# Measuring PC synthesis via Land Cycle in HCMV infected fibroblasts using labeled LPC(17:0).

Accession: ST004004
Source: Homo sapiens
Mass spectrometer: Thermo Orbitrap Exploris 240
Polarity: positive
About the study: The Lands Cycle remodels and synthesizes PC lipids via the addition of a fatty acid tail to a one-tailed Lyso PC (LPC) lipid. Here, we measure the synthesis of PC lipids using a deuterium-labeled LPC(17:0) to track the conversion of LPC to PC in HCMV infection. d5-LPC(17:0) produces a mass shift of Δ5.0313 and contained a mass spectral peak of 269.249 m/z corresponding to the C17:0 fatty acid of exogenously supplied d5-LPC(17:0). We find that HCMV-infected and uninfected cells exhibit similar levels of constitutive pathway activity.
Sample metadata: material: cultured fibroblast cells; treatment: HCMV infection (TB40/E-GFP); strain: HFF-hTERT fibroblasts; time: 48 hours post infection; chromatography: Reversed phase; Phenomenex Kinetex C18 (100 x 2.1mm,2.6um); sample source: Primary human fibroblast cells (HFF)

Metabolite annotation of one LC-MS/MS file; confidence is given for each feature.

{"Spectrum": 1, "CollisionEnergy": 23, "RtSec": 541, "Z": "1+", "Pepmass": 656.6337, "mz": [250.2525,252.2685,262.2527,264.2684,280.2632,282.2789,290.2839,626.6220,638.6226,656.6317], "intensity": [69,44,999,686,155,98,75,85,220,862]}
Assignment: Composition C44H82NO2+; not identified further.
Peak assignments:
- m/z 250.2525 C17H32N+
- m/z 252.2685 C17H34N+
- m/z 262.2527 C18H32N+
- m/z 264.2684 C18H34N+
- m/z 280.2632 C18H34NO+
- m/z 282.2789 C18H36NO+
- m/z 290.2839 C20H36N+
- m/z 626.6220 C43H80NO+ loss of CH2O
- m/z 638.6226 C44H80NO+ loss of H2O
- m/z 656.6317 C44H82NO2+ (precursor)

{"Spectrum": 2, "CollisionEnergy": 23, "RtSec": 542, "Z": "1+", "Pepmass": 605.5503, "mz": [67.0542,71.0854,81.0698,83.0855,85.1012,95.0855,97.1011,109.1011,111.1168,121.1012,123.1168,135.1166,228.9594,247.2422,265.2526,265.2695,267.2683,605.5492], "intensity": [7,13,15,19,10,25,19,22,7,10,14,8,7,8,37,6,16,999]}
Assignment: Ion C39H73O4+, likely [M+H-H2O]+ of C39H74O5; structure open. Class: Glycerolipids.
Peak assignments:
- m/z 67.0542 C5H7+
- m/z 71.0854 C5H11+
- m/z 81.0698 C6H9+
- m/z 83.0855 C6H11+
- m/z 85.1012 C6H13+
- m/z 95.0855 C7H11+
- m/z 97.1011 C7H13+
- m/z 109.1011 C8H13+
- m/z 111.1168 C8H15+
- m/z 121.1012 C9H13+
- m/z 123.1168 C9H15+
- m/z 135.1166 C10H15+
- m/z 247.2422 C18H31+
- m/z 265.2526 C18H33O+
- m/z 267.2683 C18H35O+
- m/z 605.5492 C39H73O4+ (precursor)

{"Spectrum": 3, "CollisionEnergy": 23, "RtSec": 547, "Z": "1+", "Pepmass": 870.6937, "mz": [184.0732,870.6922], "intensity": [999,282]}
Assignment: Ion C50H97NO8P+, likely [M+H]+ of C50H96NO8P; structure open. Class: Glycerophospholipids.
Peak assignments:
- m/z 184.0732 C5H15NO4P+
- m/z 870.6922 C50H97NO8P+ (precursor)

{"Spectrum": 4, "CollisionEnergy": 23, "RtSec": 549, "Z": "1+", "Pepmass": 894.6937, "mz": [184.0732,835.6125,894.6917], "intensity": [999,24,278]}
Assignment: [M+H]+ of PC 44:4, C52H96NO8P (rule-based lipid annotation). Only the total of carbons and double bonds is known.
Peak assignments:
- m/z 184.0732 C5H15NO4P+
- m/z 894.6917 C52H97NO8P+ (precursor)

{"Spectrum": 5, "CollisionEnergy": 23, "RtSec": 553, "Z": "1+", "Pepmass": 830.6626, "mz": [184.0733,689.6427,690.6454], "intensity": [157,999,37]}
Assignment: Composition C47H93NO8P+; not identified further. Class: Glycerophospholipids.
Peak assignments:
- m/z 184.0733 C5H15NO4P+
- m/z 689.6427 C45H85O4+

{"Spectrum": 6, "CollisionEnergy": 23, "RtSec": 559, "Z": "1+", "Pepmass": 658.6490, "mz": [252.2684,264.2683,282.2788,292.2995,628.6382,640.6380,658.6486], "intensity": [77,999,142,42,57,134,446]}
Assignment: Composition C44H84NO2+; not identified further. Class: Sphingolipids.
Peak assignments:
- m/z 252.2684 C17H34N+
- m/z 264.2683 C18H34N+
- m/z 282.2788 C18H36NO+
- m/z 292.2995 C20H38N+
- m/z 628.6382 C43H82NO+ loss of CH2O
- m/z 640.6380 C44H82NO+ loss of H2O
- m/z 658.6486 C44H84NO2+ (precursor)

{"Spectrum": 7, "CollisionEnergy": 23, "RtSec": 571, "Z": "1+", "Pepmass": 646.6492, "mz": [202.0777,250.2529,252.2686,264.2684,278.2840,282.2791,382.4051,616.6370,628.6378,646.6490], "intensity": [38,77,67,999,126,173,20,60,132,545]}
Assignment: Level 3: Cer 18:1;O2/25:0 | C43H85NO3 | [M+H-H2O]+.
Peak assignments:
- m/z 250.2529 C17H32N+
- m/z 252.2686 C17H34N+
- m/z 264.2684 C18H34N+
- m/z 278.2840 C19H36N+
- m/z 282.2791 C18H36NO+
- m/z 616.6370 C42H82NO+ loss of CH2O
- m/z 628.6378 C43H82NO+ loss of H2O
- m/z 646.6490 C43H84NO2+ (precursor)

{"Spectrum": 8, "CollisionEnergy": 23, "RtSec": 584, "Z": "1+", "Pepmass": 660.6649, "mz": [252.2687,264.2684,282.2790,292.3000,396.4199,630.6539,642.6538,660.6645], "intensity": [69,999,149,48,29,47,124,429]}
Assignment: Composition C44H86NO2+; not identified further. Class: Sphingolipids.
Peak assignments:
- m/z 252.2687 C17H34N+
- m/z 264.2684 C18H34N+
- m/z 282.2790 C18H36NO+
- m/z 292.3000 C20H38N+
- m/z 630.6539 C43H84NO+ loss of CH2O
- m/z 642.6538 C44H84NO+ loss of H2O
- m/z 660.6645 C44H86NO2+ (precursor)

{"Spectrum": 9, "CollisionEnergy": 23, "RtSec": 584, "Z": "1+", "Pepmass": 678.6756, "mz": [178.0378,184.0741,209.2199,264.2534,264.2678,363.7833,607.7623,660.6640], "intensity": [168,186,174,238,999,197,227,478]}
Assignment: Composition C44H88NO3+; not identified further.
Peak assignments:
- m/z 264.2678 C18H34N+
- m/z 660.6640 C44H86NO2+ loss of H2O

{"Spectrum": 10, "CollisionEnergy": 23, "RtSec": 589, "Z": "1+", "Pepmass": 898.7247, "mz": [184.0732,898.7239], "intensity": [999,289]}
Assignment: Ion C52H101NO8P+, likely [M+H]+ of C52H100NO8P; structure open. Class: Glycerophospholipids.
Peak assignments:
- m/z 184.0732 C5H15NO4P+
- m/z 898.7239 C52H101NO8P+ (precursor)

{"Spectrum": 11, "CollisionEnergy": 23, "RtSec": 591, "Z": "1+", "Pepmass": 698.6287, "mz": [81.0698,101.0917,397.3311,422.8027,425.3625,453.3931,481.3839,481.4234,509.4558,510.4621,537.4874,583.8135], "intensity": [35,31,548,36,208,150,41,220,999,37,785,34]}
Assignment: Ion C42H84NO6+, likely [M+NH4]+ of C42H80O6; structure open. Class: Glycerolipids.
Peak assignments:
- m/z 397.3311 C24H45O4+
- m/z 425.3625 C26H49O4+
- m/z 453.3931 C28H53O4+
- m/z 509.4558 C32H61O4+
- m/z 537.4874 C34H65O4+

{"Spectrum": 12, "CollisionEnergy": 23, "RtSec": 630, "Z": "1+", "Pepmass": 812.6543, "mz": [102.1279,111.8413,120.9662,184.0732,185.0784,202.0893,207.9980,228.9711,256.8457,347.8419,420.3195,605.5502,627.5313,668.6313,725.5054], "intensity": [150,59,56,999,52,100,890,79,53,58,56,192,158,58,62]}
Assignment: Level 4: C47H91NO7P+.
Peak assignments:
- m/z 102.1279 C6H16N+
- m/z 184.0732 C5H15NO4P+
- m/z 605.5502 C39H73O4+

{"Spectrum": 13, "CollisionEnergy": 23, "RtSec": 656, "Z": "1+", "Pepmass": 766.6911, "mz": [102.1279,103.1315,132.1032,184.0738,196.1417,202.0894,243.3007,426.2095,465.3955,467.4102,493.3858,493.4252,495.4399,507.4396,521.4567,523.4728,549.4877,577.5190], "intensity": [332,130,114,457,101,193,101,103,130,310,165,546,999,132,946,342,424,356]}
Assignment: Level 4: C47H92NO6+.
Peak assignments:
- m/z 102.1279 C6H16N+
- m/z 184.0738 C9H12O4+•
- m/z 467.4102 C29H55O4+
- m/z 493.4252 C31H57O4+
- m/z 495.4399 C31H59O4+
- m/z 507.4396 C32H59O4+
- m/z 521.4567 C33H61O4+
- m/z 523.4728 C33H63O4+
- m/z 549.4877 C35H65O4+
- m/z 577.5190 C37H69O4+

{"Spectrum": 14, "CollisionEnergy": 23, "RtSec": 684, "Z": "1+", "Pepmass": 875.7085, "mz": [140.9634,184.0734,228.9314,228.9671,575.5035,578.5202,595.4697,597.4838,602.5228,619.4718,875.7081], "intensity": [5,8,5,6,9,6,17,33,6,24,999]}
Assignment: Ion C55H96NaO6+, likely [M+Na]+ of C55H96O6; structure open. Class: Glycerolipids.
Peak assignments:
- m/z 184.0734 C9H12O4+•
- m/z 575.5035 C37H67O4+
- m/z 595.4697 C37H64NaO4+
- m/z 597.4838 C37H66NaO4+
- m/z 875.7081 C55H96NaO6+ (precursor)

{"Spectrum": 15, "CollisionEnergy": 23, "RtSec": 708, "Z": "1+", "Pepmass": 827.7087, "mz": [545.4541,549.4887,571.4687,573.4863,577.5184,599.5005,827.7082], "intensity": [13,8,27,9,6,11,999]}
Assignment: Ion C51H96NaO6+, likely [M+Na]+ of C51H96O6; structure open. Class: Glycerolipids.
Peak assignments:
- m/z 545.4541 C33H62NaO4+
- m/z 549.4887 C35H65O4+
- m/z 571.4687 C35H64NaO4+
- m/z 577.5184 C37H69O4+
- m/z 599.5005 C37H68NaO4+
- m/z 827.7082 C51H96NaO6+ (precursor)

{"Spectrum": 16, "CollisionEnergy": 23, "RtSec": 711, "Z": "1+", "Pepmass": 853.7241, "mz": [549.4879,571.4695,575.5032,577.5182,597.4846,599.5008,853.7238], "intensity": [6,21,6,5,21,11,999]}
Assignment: Ion C53H98NaO6+, likely [M+Na]+ of C53H98O6; structure open. Class: Glycerolipids.
Peak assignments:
- m/z 549.4879 C35H65O4+
- m/z 571.4695 C35H64NaO4+
- m/z 575.5032 C37H67O4+
- m/z 597.4846 C37H66NaO4+
- m/z 599.5008 C37H68NaO4+
- m/z 853.7238 C53H98NaO6+ (precursor)

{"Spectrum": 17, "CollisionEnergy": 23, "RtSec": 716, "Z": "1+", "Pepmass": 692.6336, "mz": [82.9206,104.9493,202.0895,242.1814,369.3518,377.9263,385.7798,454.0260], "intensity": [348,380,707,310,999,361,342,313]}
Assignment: cholesteryl ester; CE 20:3; C47H78O2; [M+NH4]+.
Peak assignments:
- m/z 369.3518 C27H45+

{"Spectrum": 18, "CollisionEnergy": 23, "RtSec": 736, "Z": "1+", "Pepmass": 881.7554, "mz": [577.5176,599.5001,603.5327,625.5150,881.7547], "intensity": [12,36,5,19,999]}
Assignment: Ion C55H102NaO6+, likely [M+Na]+ of C55H102O6; structure open. Class: Glycerolipids.
Peak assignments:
- m/z 599.5001 C37H68NaO4+
- m/z 625.5150 C39H70NaO4+
- m/z 881.7547 C55H102NaO6+ (precursor)

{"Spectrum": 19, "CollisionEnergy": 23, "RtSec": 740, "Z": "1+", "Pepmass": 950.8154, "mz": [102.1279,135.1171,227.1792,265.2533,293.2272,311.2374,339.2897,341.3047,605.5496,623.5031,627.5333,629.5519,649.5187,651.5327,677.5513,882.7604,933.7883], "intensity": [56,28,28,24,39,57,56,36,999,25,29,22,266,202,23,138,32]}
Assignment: triacylglycerol; TG 58:7; C61H104O6; [M+NH4]+. Only the total of carbons and double bonds is known.
Peak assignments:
- m/z 102.1279 C6H16N+
- m/z 311.2374 C22H31O+
- m/z 339.2897 C21H39O3+
- m/z 605.5496 C39H73O4+
- m/z 649.5187 C43H69O4+
- m/z 651.5327 C43H71O4+

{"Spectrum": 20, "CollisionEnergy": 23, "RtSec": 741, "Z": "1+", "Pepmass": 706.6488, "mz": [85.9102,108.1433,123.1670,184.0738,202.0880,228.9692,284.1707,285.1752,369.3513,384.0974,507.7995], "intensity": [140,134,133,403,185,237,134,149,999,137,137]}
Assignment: Fragments are those of a cholesteryl ester. Mass fits CE 21:3, C48H80O2, as [M+NH4]+.
Peak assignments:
- m/z 369.3513 C27H45+

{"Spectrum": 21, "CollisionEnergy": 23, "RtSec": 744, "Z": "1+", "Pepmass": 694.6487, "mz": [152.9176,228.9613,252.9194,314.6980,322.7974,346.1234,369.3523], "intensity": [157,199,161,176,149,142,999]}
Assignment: Fragments are those of a cholesteryl ester. Mass fits CE 20:2, C47H80O2, as [M+NH4]+. Double-bond position and branching are not determined.
Peak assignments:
- m/z 369.3523 C27H45+

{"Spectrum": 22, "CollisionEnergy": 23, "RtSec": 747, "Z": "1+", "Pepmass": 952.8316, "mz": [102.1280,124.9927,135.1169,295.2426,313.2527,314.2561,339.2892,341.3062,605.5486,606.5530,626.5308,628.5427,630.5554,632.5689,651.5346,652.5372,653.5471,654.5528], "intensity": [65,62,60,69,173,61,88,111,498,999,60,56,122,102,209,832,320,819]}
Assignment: [M+NH4]+ of TG 58:6, C61H106O6 (rule-based lipid annotation).
Peak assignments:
- m/z 102.1280 C6H16N+
- m/z 135.1169 C10H15+
- m/z 295.2426 C22H31+
- m/z 313.2527 C22H33O+
- m/z 339.2892 C21H39O3+
- m/z 605.5486 C39H73O4+
- m/z 651.5346 C43H71O4+

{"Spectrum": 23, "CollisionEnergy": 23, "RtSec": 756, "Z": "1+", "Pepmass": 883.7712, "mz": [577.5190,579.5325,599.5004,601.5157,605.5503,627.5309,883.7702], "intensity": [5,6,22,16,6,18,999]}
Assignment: Ion C55H104NaO6+, likely [M+Na]+ of C55H104O6; structure open. Class: Glycerolipids.
Peak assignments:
- m/z 577.5190 C37H69O4+
- m/z 579.5325 C35H72NaO4+
- m/z 599.5004 C37H68NaO4+
- m/z 601.5157 C37H70NaO4+
- m/z 605.5503 C39H73O4+
- m/z 627.5309 C39H72NaO4+
- m/z 883.7702 C55H104NaO6+ (precursor)

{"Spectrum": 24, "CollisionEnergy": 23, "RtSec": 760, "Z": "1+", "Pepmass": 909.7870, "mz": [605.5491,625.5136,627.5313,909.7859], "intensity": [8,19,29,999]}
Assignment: Ion C57H106NaO6+, likely [M+Na]+ of C57H106O6; structure open. Class: Glycerolipids.
Peak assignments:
- m/z 627.5313 C39H72NaO4+
- m/z 909.7859 C57H106NaO6+ (precursor)

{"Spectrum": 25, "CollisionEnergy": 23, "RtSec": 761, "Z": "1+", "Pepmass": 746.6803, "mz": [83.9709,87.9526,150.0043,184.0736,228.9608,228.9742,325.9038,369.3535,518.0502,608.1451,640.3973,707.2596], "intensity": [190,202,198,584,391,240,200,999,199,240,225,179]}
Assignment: Fragments are those of a cholesteryl ester. Mass fits CE 24:4, C51H84O2, as [M+NH4]+. The chain is known only by its carbons and double bonds.

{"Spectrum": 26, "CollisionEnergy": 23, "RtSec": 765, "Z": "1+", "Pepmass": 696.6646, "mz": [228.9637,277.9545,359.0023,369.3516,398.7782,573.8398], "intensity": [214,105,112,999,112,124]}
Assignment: Lipid: CE 20:1 (C47H82O2, [M+NH4]+).
Peak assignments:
- m/z 369.3516 C27H45+

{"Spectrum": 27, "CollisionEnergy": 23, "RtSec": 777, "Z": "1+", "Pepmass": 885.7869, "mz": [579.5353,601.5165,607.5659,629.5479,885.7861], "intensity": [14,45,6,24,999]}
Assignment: Best ion formula, uncertain: C55H106NaO6+.
Peak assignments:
- m/z 579.5353 C37H71O4+
- m/z 601.5165 C37H70NaO4+
- m/z 607.5659 C39H75O4+
- m/z 629.5479 C39H74NaO4+
- m/z 885.7861 C55H106NaO6+ (precursor)

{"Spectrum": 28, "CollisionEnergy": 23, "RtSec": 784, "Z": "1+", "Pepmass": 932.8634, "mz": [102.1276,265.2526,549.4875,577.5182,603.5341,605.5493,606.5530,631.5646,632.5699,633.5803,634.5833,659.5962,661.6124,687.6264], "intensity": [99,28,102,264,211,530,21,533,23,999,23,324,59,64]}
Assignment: Lipid: TG 56:2 (C59H110O6, [M+NH4]+). Sum composition; the individual chains are not resolved.
Peak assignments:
- m/z 102.1276 C6H16N+
- m/z 549.4875 C35H65O4+
- m/z 577.5182 C37H69O4+
- m/z 603.5341 C39H71O4+
- m/z 605.5493 C39H73O4+
- m/z 631.5646 C41H75O4+
- m/z 633.5803 C41H77O4+
- m/z 659.5962 C43H79O4+
- m/z 661.6124 C43H81O4+
- m/z 687.6264 C45H83O4+

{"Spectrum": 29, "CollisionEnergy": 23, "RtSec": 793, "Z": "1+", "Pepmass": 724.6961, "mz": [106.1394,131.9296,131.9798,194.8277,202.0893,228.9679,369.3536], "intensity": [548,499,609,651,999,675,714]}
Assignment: CE 22:1, C49H86O2, [M+NH4]+; cholesteryl ester by its class-specific fragments.
